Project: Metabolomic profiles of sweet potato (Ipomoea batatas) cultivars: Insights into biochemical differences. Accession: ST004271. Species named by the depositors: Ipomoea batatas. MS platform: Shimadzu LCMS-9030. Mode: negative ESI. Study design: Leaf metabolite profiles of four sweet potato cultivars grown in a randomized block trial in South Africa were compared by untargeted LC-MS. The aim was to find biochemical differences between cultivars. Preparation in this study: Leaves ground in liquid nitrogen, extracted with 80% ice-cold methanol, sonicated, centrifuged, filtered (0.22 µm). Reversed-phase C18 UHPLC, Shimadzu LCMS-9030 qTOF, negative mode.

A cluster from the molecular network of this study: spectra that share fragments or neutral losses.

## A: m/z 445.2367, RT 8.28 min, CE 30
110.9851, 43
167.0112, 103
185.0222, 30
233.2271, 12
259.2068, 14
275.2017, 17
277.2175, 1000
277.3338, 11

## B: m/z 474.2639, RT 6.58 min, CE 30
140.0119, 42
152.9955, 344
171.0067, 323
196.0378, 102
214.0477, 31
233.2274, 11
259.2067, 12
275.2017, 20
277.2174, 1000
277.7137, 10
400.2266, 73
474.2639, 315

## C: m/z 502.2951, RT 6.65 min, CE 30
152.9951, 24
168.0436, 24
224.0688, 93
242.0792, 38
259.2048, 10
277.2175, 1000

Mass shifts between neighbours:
C = B +C2H4 (28.0312)
B = A +CH3N (29.0272)

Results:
B: Level 3: LPE 18:3 | C23H42NO7P | [M-H]-.
C: Likely formula C25H46NO7P ([M-H]-, ion C25H45NO7P-). Class: Glycerophospholipids.
A: Likely formula C22H39O7P ([M-H]-, ion C22H38O7P-).
